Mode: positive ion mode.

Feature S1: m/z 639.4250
149.096,"100" = C10H13O+
107.086,"52" = C8H11+
125.096,"36" = C8H13O+
123.081,"27" = C8H11O+
153.091,"27" = C9H13O2+
639.425,"24" = precursor
135.080,"19" = C9H11O+
109.101,"14" = C8H13+
121.101,"12" = C9H13+
93.070,"12" = C7H9+
109.065,"10" = C7H9O+
81.070,"8" = C6H9+
247.169,"8" = C16H23O2+
133.101,"8" = C10H13+
95.086,"8" = C7H11+
119.086,"8" = C9H11+
159.117,"8" = C12H15+
171.102,"8" = C9H15O3+
131.086,"8" = C10H11+
105.070,"7" = C8H9+
621.414,"7" = C39H57O6+
137.096,"7" = C9H13O+
97.065,"6" = C6H9O+
79.055,"6" = C6H7+
91.055,"6" = C7H7+
145.101,"5" = C11H13+
111.081,"5" = C7H11O+
161.132,"5" = C12H17+
Interpretation: Tentative composition C39H59O7+. Another ion of the same compound would help confirm this. (p = 0.74). Observed at 13.4 min.

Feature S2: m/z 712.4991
109.101,"100" = C8H13+
629.432,"81" = C37H59NO7+•
647.443,"77"
107.086,"49" = C8H11+
153.091,"41" = C9H13O2+
110.105,"39"
127.112,"35" = C8H15O+
133.101,"29" = C10H13+
123.081,"29" = C8H11O+
125.096,"27" = C8H13O+
433.322,"24"
108.089,"22"
121.101,"21" = C9H13+
149.096,"20" = C10H13O+
93.070,"19" = C7H9+
151.112,"19" = C10H15O+
95.086,"18" = C7H11+
432.319,"18"
171.102,"18" = C9H15O3+
154.095,"17"
119.086,"16" = C9H11+
81.071,"16" = C6H9+
135.080,"16" = C9H11O+
134.105,"15"
97.065,"15" = C6H9O+
137.096,"14" = C9H13O+
193.159,"14" = C13H21O+
109.065,"13" = C7H9O+
Interpretation: Ion formula C39H70NO10+; adduct and structure open. (p = 0.97). Observed at 13.9 min.

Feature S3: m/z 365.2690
263.200,"100" = C17H27O2+
193.122,"49" = C12H17O2+
347.258,"35" = C22H35O3+
135.117,"9" = C10H15+
109.065,"8" = C7H9O+
217.143,"6" = C11H21O4+
205.159,"5" = C14H21O+
85.065,"5" = C5H9O+
179.143,"5" = C12H19O+
93.070,"5" = C7H9+
365.269,"5" = precursor
107.086,"4" = C8H11+
81.071,"4" = C6H9+
95.086,"4" = C7H11+
Interpretation: Ion formula C22H37O4+; adduct and structure open. (p = 0.97). Observed at 13.8 min.

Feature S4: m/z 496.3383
184.073,"100" = C5H15NO4P+
104.107,"92" = C5H14NO+
86.097,"33" = C5H12N+
496.339,"21" = precursor
125.000,"16" = C2H6O4P+
478.329,"9" = C24H49NO6P+
Interpretation: lysophosphatidylcholine; LPC 16:0; C24H50NO7P; [M+H]+. The spectrum gives chain length, not branching or attachment site. Observed at 13.2 min.

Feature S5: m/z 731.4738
125.096,"100" = C8H13O+
107.086,"71" = C8H11+
149.096,"62" = C10H13O+
153.091,"38" = C9H13O2+
123.081,"36" = C8H11O+
247.169,"26" = C16H23O2+
135.080,"24" = C9H11O+
171.102,"22" = C9H15O3+
81.070,"18" = C6H9+
95.086,"17" = C7H11+
109.065,"17" = C7H9O+
93.070,"16" = C7H9+
119.086,"14" = C9H11+
133.101,"14" = C10H13+
97.065,"13" = C6H9O+
121.101,"12" = C9H13+
207.138,"12" = C13H19O2+
137.096,"12" = C9H13O+
109.101,"12" = C8H13+
731.468,"11" = precursor
99.081,"11" = C6H11O+
163.112,"11" = C11H15O+
161.133,"11" = C12H17+
159.117,"10" = C12H15+
105.070,"10" = C8H9+
79.055,"9" = C6H7+
307.190,"9"
95.050,"8" = C6H7O+
Interpretation: Ion formula C42H67O10+; adduct and structure open. (p = 0.95). Observed at 13.2 min.

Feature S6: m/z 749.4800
749.480,"100" = precursor
125.096,"31" = C8H13O+
149.096,"23" = C10H13O+
107.086,"20" = C8H11+
123.081,"12" = C8H11O+
731.464,"11"
247.170,"6" = C16H23O2+
109.102,"5" = C8H13+
133.101,"5" = C10H13+
93.070,"5" = C7H9+
95.086,"5" = C7H11+
81.070,"4" = C6H9+
153.091,"4" = C9H13O2+
135.081,"4" = C9H11O+
109.065,"4" = C7H9O+
111.081,"4" = C7H11O+
121.102,"4" = C9H13+
105.070,"3" = C8H9+
79.055,"3" = C6H7+
159.117,"3" = C12H15+
137.096,"3" = C9H13O+
171.103,"3" = C9H15O3+
237.110,"3"
705.479,"3"
145.101,"3" = C11H13+
161.133,"3" = C12H17+
135.117,"3" = C10H15+
83.050,"3" = C5H7O+
Interpretation: Ion formula C42H69O11+; adduct and structure open. (p = 0.96). Observed at 14.3 min.

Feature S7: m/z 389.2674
149.096,"100" = C10H13O+
389.268,"63" = precursor
109.101,"60" = C8H13+
107.086,"56" = C8H11+
125.096,"35" = C8H13O+
123.081,"31" = C8H11O+
95.086,"27" = C7H11+
371.258,"26" = C24H35O3+
135.080,"24" = C9H11O+
109.065,"20" = C7H9O+
119.086,"17" = C9H11+
137.096,"17" = C9H13O+
121.101,"17" = C9H13+
127.112,"16" = C8H15O+
133.101,"16" = C10H13+
113.096,"16" = C7H13O+
151.112,"15" = C10H15O+
93.070,"13" = C7H9+
111.081,"13" = C7H11O+
81.070,"12" = C6H9+
105.070,"12" = C8H9+
99.081,"12" = C6H11O+
147.117,"12" = C11H15+
161.132,"11" = C12H17+
159.117,"11" = C12H15+
135.117,"10" = C10H15+
247.169,"10" = C16H23O2+
163.112,"10" = C11H15O+
Interpretation: Tentative composition C24H37O4+. (p = 0.81). Observed at 13.3 min.

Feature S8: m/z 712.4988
109.102,"100" = C8H13+
421.322,"69"
420.319,"50"
127.112,"45" = C8H15O+
107.086,"43" = C8H11+
661.457,"42" = C38H63NO8+•
419.315,"39" = C26H43O4+
110.105,"38"
125.096,"33" = C8H13O+
123.081,"28" = C8H11O+
153.091,"24" = C9H13O2+
139.112,"24" = C9H15O+
647.442,"24" = C37H61NO8+•
133.101,"23" = C10H13+
121.101,"22" = C9H13+
95.086,"21" = C7H11+
165.128,"20" = C11H17O+
89.060,"19"
128.115,"19"
643.446,"18" = C38H61NO7+•
119.086,"16" = C9H11+
81.070,"16" = C6H9+
93.070,"16" = C7H9+
99.081,"14" = C6H11O+
208.177,"14"
85.102,"13" = C6H13+
171.102,"13" = C9H15O3+
109.065,"13" = C7H9O+
Interpretation: Ion formula C39H70NO10+; adduct and structure open. (p = 0.97). Observed at 13.6 min.

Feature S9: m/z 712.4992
109.102,"100" = C8H13+
629.432,"77"
647.442,"74" = C37H61NO8+•
107.086,"53" = C8H11+
153.091,"45" = C9H13O2+
110.105,"40"
125.096,"33" = C8H13O+
127.112,"30" = C8H15O+
133.101,"28" = C10H13+
123.081,"27" = C8H11O+
149.096,"23" = C10H13O+
433.322,"22"
432.319,"21"
121.101,"21" = C9H13+
93.070,"20" = C7H9+
171.102,"19" = C9H15O3+
95.086,"18" = C7H11+
108.089,"18"
154.094,"18"
135.080,"16" = C9H11O+
128.115,"15"
151.112,"15" = C10H15O+
137.096,"15" = C9H13O+
81.071,"15" = C6H9+
119.086,"14" = C9H11+
109.065,"14" = C7H9O+
111.081,"14" = C7H11O+
611.421,"14"
Interpretation: Ion formula C39H70NO10+; adduct and structure open. (p = 0.97). Observed at 13.9 min.

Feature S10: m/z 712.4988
109.102,"100" = C8H13+
127.112,"55" = C8H15O+
421.322,"47"
420.320,"45"
107.086,"36" = C8H11+
419.315,"35" = C26H43O4+
661.458,"35" = C38H63NO8+•
110.105,"31"
125.096,"28" = C8H13O+
153.091,"27" = C9H13O2+
95.086,"24" = C7H11+
133.101,"21" = C10H13+
121.102,"20" = C9H13+
165.128,"18" = C11H17O+
93.070,"18" = C7H9+
123.081,"18" = C8H11O+
207.175,"17" = C14H23O+
139.112,"14" = C9H15O+
119.086,"14" = C9H11+
151.112,"14" = C10H15O+
647.448,"13"
643.445,"13"
629.432,"13"
89.060,"13"
108.089,"12"
128.115,"12"
134.105,"12"
111.081,"11" = C7H11O+
Interpretation: Ion formula C39H70NO10+; adduct and structure open. (p = 0.97). Observed at 13.6 min.

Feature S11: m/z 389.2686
149.096,"100" = C10H13O+
389.268,"65" = precursor
109.101,"62" = C8H13+
107.086,"59" = C8H11+
125.096,"37" = C8H13O+
123.081,"31" = C8H11O+
95.086,"28" = C7H11+
135.080,"27" = C9H11O+
371.258,"26" = C24H35O3+
109.065,"22" = C7H9O+
113.096,"18" = C7H13O+
119.086,"18" = C9H11+
133.101,"17" = C10H13+
137.096,"17" = C9H13O+
121.101,"17" = C9H13+
127.112,"16" = C8H15O+
93.070,"14" = C7H9+
151.112,"14" = C10H15O+
81.070,"13" = C6H9+
99.081,"13" = C6H11O+
111.081,"13" = C7H11O+
147.117,"12" = C11H15+
105.070,"11" = C8H9+
161.132,"11" = C12H17+
135.117,"11" = C10H15+
247.169,"11" = C16H23O2+
159.117,"10" = C12H15+
165.127,"10" = C11H17O+
Interpretation: Tentative composition C24H37O4+. (p = 0.81). Observed at 13.4 min.

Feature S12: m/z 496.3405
184.073,"100" = C5H15NO4P+
104.107,"88" = C5H14NO+
86.097,"30" = C5H12N+
496.340,"21" = precursor
125.000,"14" = C2H6O4P+
478.330,"9" = C24H49NO6P+
Interpretation: Level 3: LPC 16:0 | C24H50NO7P | [M+H]+. Observed at 13.4 min.

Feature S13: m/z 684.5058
617.442,"100" = C37H61O7+
153.091,"94" = C9H13O2+
107.086,"91" = C8H11+
421.332,"88" = C26H45O4+
635.452,"83" = C37H63O8+
225.184,"82" = C14H25O2+
123.080,"61" = C8H11O+
125.096,"59" = C8H13O+
71.086,"56" = C5H11+
171.102,"52" = C9H15O3+
95.086,"51" = C7H11+
109.101,"35" = C8H13+
135.080,"34" = C9H11O+
81.070,"32" = C6H9+
407.315,"31" = C25H43O4+
291.232,"31" = C19H31O2+
309.242,"30"
599.431,"29" = C37H59O6+
121.101,"29" = C9H13+
133.102,"28" = C10H13+
207.175,"28" = C14H23O+
93.070,"28" = C7H9+
367.286,"26" = C22H39O4+
119.086,"24" = C9H11+
684.502,"23" = precursor
177.128,"23" = C12H17O+
137.097,"22" = C9H13O+
159.117,"21" = C12H15+
Interpretation: Ion C38H70NO9+, likely [M+NH4]+ of C38H66O9; structure open. (p = 0.97). Observed at 14.7 min.

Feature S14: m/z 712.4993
109.102,"100" = C8H13+
629.432,"75"
647.441,"58" = C37H61NO8+•
107.086,"53" = C8H11+
125.096,"45" = C8H13O+
153.091,"33" = C9H13O2+
110.105,"32"
127.112,"32" = C8H15O+
123.081,"23" = C8H11O+
149.096,"21" = C10H13O+
121.101,"21" = C9H13+
93.070,"20" = C7H9+
81.070,"20" = C6H9+
95.086,"20" = C7H11+
433.323,"19"
133.101,"19" = C10H13+
135.081,"18" = C9H11O+
154.094,"17"
119.086,"15" = C9H11+
108.089,"14"
109.065,"14" = C7H9O+
432.319,"14"
111.081,"13" = C7H11O+
171.102,"13" = C9H15O3+
611.424,"13"
137.096,"13" = C9H13O+
135.117,"13" = C10H15+
97.065,"12" = C6H9O+
Interpretation: Ion formula C39H70NO10+; adduct and structure open. (p = 0.97). Observed at 13.9 min.

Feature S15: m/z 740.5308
107.086,"100" = C8H11+
109.101,"79" = C8H13+
125.096,"78" = C8H13O+
153.091,"57" = C9H13O2+
185.117,"48" = C10H17O3+
149.096,"46" = C10H13O+
123.081,"37" = C8H11O+
657.444,"35" = C35H63NO10+•
675.468,"32"
127.112,"32" = C8H15O+
167.107,"30" = C10H15O2+
186.121,"25"
110.105,"24"
135.080,"23" = C9H11O+
95.086,"21" = C7H11+
133.101,"20" = C10H13+
108.089,"20"
93.070,"18" = C7H9+
81.070,"17" = C6H9+
121.101,"17" = C9H13+
109.065,"16" = C7H9O+
154.094,"15"
137.096,"14" = C9H13O+
111.081,"14" = C7H11O+
151.112,"14" = C10H15O+
171.102,"11" = C9H15O3+
461.326,"11" = C28H45O5+
119.086,"11" = C9H11+
Interpretation: Ion formula C41H74NO10+; adduct and structure open. (p = 0.99). Observed at 14.3 min.

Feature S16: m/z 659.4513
109.101,"100" = C8H13+
107.086,"37" = C8H11+
127.112,"29" = C8H15O+
153.091,"24" = C9H13O2+
133.101,"22" = C10H13+
123.081,"21" = C8H11O+
125.096,"20" = C8H13O+
135.080,"15" = C9H11O+
95.086,"14" = C7H11+
109.065,"13" = C7H9O+
151.112,"13" = C10H15O+
121.101,"12" = C9H13+
137.096,"12" = C9H13O+
119.086,"12" = C9H11+
249.185,"12" = C16H25O2+
207.174,"12" = C14H23O+
149.096,"11" = C10H13O+
81.070,"10" = C6H9+
93.070,"10" = C7H9+
111.081,"10" = C7H11O+
171.102,"9" = C9H15O3+
159.117,"9" = C12H15+
135.117,"8" = C10H15+
165.091,"8" = C10H13O2+
105.070,"7" = C8H9+
497.326,"7" = C31H45O5+
147.117,"7" = C11H15+
189.164,"6" = C14H21+
Interpretation: Ion C39H63O8+, likely [M+H]+ of C39H62O8; structure open. (p = 0.75). Observed at 14.6 min.
Possible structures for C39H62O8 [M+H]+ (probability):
  C=CC=CCCC1OC2CCC3(C)OC4C(O)CC5(C)OC(CCC=C(C)C(C)=CCO)C(C)CC5OC4CC3OC2CCC1(C)O (0.35)
  none of these (0.65)

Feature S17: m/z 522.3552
184.073,"100" = C5H15NO4P+
104.107,"91" = C5H14NO+
86.097,"31" = C5H12N+
522.354,"23" = precursor
125.000,"18" = C2H6O4P+
504.344,"9" = C26H51NO6P+
Interpretation: Lipid: LPC 18:1 (C26H52NO7P, [M+H]+). Observed at 13.8 min.

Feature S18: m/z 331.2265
149.096,"100" = C10H13O+
125.096,"39" = C8H13O+
135.117,"32" = C10H15+
331.227,"30" = precursor
107.086,"28" = C8H11+
247.169,"20" = C16H23O2+
161.132,"19" = C12H17+
119.086,"16" = C9H11+
133.101,"13" = C10H13+
123.081,"11" = C8H11O+
95.086,"11" = C7H11+
109.102,"10" = C8H13+
207.138,"10" = C13H19O2+
179.143,"10" = C12H19O+
121.101,"8" = C9H13+
93.070,"8" = C7H9+
111.081,"8" = C7H11O+
313.216,"7" = C21H29O2+
163.112,"6" = C11H15O+
177.127,"6" = C12H17O+
105.070,"6" = C8H9+
159.117,"5" = C12H15+
135.081,"5" = C9H11O+
131.086,"5" = C10H11+
81.070,"4" = C6H9+
Interpretation: Tentative composition C21H31O3+. (p = 0.78). Observed at 13.2 min.

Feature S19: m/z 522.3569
184.073,"100" = C5H15NO4P+
104.107,"95" = C5H14NO+
86.097,"31" = C5H12N+
522.355,"23" = precursor
125.000,"15" = C2H6O4P+
504.346,"9" = C26H51NO6P+
Interpretation: [M+H]+ of LPC 18:1, C26H52NO7P (rule-based lipid annotation). Observed at 13.8 min.

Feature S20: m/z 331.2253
149.096,"100" = C10H13O+
331.227,"43" = precursor
125.096,"33" = C8H13O+
135.117,"28" = C10H15+
107.086,"25" = C8H11+
161.132,"17" = C12H17+
247.170,"16" = C16H23O2+
95.086,"14" = C7H11+
119.086,"14" = C9H11+
109.101,"13" = C8H13+
133.102,"12" = C10H13+
123.081,"12" = C8H11O+
121.101,"9" = C9H13+
149.023,"8" = C8H5O3+
179.143,"8" = C12H19O+
81.071,"8" = C6H9+
207.138,"8" = C13H19O2+
93.070,"8" = C7H9+
111.081,"7" = C7H11O+
105.070,"7" = C8H9+
177.127,"6" = C12H17O+
313.217,"6" = C21H29O2+
159.117,"5" = C12H15+
91.055,"5" = C7H7+
163.112,"5" = C11H15O+
135.081,"4" = C9H11O+
79.055,"4" = C6H7+
131.086,"4" = C10H11+
Interpretation: Tentative composition C21H31O3+. (p = 0.78). Observed at 13.5 min.

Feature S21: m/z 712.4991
109.102,"100" = C8H13+
629.432,"72"
647.442,"59" = C37H61NO8+•
107.086,"51" = C8H11+
110.105,"38"
127.112,"34" = C8H15O+
125.096,"34" = C8H13O+
153.091,"34" = C9H13O2+
123.081,"27" = C8H11O+
149.096,"23" = C10H13O+
121.101,"23" = C9H13+
433.323,"22"
133.101,"21" = C10H13+
93.070,"18" = C7H9+
151.112,"18" = C10H15O+
95.086,"17" = C7H11+
154.094,"17"
171.102,"17" = C9H15O3+
135.081,"16" = C9H11O+
81.070,"16" = C6H9+
137.096,"15" = C9H13O+
111.081,"14" = C7H11O+
128.115,"14"
108.089,"13"
432.318,"13"
97.065,"13" = C6H9O+
109.065,"13" = C7H9O+
119.086,"12" = C9H11+
Interpretation: Ion formula C39H70NO10+; adduct and structure open. (p = 0.97). Observed at 13.9 min.

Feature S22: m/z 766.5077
125.096,"100" = C8H13O+
149.096,"67" = C10H13O+
107.086,"59" = C8H11+
153.091,"33" = C9H13O2+
123.081,"30" = C8H11O+
247.169,"19" = C16H23O2+
135.080,"17" = C9H11O+
171.102,"16" = C9H15O3+
109.065,"16" = C7H9O+
639.424,"14"
503.336,"14" = C30H47O6+
657.436,"13" = C39H61O8+
109.101,"13" = C8H13+
93.070,"12" = C7H9+
133.101,"11" = C10H13+
95.086,"11" = C7H11+
121.101,"10" = C9H13+
137.096,"10" = C9H13O+
81.070,"10" = C6H9+
449.289,"10" = C26H41O6+
699.444,"9"
331.226,"9" = C21H31O3+
717.457,"9" = C41H65O10+
163.112,"9" = C11H15O+
159.117,"8" = C12H15+
621.414,"8" = C39H57O6+
119.086,"8" = C9H11+
207.138,"8" = C13H19O2+
Interpretation: Ion C42H72NO11+, likely [M+NH4]+ of C42H68O11; structure open. (p = 0.93). Observed at 13.1 min.

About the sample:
Instrument: Q Exactive
Study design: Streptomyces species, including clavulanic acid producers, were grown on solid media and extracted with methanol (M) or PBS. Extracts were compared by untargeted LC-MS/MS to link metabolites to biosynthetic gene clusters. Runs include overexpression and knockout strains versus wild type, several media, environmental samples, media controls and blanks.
Run type: medium control
Medium: YMS
Extract: methanol
Data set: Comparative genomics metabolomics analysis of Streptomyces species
